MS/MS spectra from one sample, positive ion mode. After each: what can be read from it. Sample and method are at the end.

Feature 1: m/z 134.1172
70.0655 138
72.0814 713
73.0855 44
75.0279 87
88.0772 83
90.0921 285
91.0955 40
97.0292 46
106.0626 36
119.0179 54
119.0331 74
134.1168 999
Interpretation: Composition C6H16NO2+; not identified further. Confidence 1.00. Observed at 0.2 min.
Possible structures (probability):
bis(2-hydroxyethyl)-dimethylazanium, C[N+](C)(CCO)CCO as [M]+ (0.48)
Ethyl diethanolamine, CCN(CCO)CCO as [M+H]+ (0.08)
not listed (0.44)
Fragment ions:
70.0655 C4H8N+ (loss of C2H8O2)
72.0814 C4H10N+ (loss of C2H6O2)
88.0772 C4H10NO+ (loss of C2H6O)
90.0921 C4H12NO+ (loss of C2H4O)
134.1168 C6H16NO2+ precursor

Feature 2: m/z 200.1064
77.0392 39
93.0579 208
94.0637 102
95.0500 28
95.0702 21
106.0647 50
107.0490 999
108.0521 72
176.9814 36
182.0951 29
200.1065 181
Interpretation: C13H14NO+; most likely C13H13NO as [M+H]+. No structure assigned. Confidence 0.98. Observed at 1.5 min.
Fragment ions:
106.0647 C7H8N+ (loss of C6H6O)
107.0490 C7H7O+ (loss of C6H7N)
200.1065 C13H14NO+ precursor

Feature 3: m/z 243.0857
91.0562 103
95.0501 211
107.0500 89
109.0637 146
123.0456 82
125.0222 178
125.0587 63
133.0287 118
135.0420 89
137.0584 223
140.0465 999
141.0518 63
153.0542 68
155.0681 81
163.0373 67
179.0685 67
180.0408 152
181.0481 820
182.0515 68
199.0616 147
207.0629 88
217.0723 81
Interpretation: C11H15O6+; most likely C11H14O6 as [M+H]+. No structure assigned. Confidence 0.97. Observed at 1.6 min.
Possible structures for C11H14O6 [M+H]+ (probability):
2,3-dihydroxy-1-(4-hydroxy-3,5-dimethoxyphenyl)propan-1-one, COc1cc(C(=O)C(O)CO)cc(OC)c1O (0.50)
3,3-dihydroxy-1-(4-hydroxy-3,5-dimethoxyphenyl)propan-1-one, COc1cc(C(=O)CC(O)O)cc(OC)c1O (0.06)
syringylglycerol, COc1cc(C(=O)OCCO)cc(OC)c1O (0.03)
not listed (0.41)
Fragment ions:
91.0562 C7H7+
95.0501 C6H7O+
107.0500 C7H7O+
109.0637 C7H9O+
123.0456 C7H7O2+
125.0222 C6H5O3+
125.0587 C7H9O2+
133.0287 C8H5O2+
137.0584 C8H9O2+
153.0542 C8H9O3+ (loss of C3H6O3)
181.0481 C9H9O4+ (loss of C2H6O2)
199.0616 C9H11O5+ (loss of C2H4O)
217.0723 C9H13O6+ (loss of C2H2)

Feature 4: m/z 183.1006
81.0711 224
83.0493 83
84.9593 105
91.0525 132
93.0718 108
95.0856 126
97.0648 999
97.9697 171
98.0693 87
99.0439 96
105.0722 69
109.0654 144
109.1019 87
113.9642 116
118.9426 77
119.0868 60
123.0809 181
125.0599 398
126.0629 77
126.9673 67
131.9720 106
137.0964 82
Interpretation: Composition C10H15O3+; not identified further. Confidence 0.99. Observed at 2.1 min.
Fragment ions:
81.0711 C6H9+
83.0493 C5H7O+
93.0718 C7H9+ (loss of C3H6O3)
95.0856 C7H11+ (loss of C3H4O3)
97.0648 C6H9O+ (loss of C4H6O2)
99.0439 C5H7O2+ (loss of C5H8O)
105.0722 C8H9+ (loss of C2H6O3)
109.0654 C7H9O+ (loss of C3H6O2)
109.1019 C8H13+ (loss of C2H2O3)
119.0868 C9H11+ (loss of CH2O2 + H2O)
123.0809 C8H11O+ (loss of C2H4O2)
125.0599 C7H9O2+ (loss of C3H6O)
137.0964 C9H13O+ (loss of CH2O2)

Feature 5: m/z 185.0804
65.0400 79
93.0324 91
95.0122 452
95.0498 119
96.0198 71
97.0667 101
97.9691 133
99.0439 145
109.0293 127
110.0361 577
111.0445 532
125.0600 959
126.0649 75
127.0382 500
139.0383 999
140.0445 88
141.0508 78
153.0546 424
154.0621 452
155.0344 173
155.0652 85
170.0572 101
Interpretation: C9H13O4+; most likely C9H12O4 as [M+H]+. No structure assigned. Confidence 0.97. Observed at 2.5 min.
Possible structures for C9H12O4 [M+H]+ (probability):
3,4,5-Trimethoxyphenol, COc1cc(O)cc(OC)c1OC (0.37)
2,4,5-trimethoxyphenol, COc1cc(OC)c(OC)cc1O (0.06)
2,3,5-trimethoxyphenol, COc1cc(O)c(OC)c(OC)c1 (0.06)
not listed (0.51)
Fragment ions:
65.0400 C5H5+
93.0324 C6H5O+ (loss of C3H8O3)
95.0122 C5H3O2+ (loss of C4H10O2)
95.0498 C6H7O+ (loss of C3H6O3)
97.0667 C6H9O+ (loss of C3H4O3)
99.0439 C5H7O2+ (loss of C4H6O2)
109.0293 C6H5O2+ (loss of C3H8O2)
111.0445 C6H7O2+ (loss of C3H6O2)
125.0600 C7H9O2+ (loss of C2H4O2)
127.0382 C6H7O3+ (loss of C3H6O)
139.0383 C7H7O3+ (loss of C2H6O)
153.0546 C8H9O3+ (loss of CH4O)
155.0344 C7H7O4+ (loss of C2H6)

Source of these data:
Acquired on: maXis
Study design: Test of swab sampling for the International Space Station project. Swabs were loaded at different dose levels and compared with transfer controls, plate blanks and pooled QC samples.
Material: swab
Dose: medium
Data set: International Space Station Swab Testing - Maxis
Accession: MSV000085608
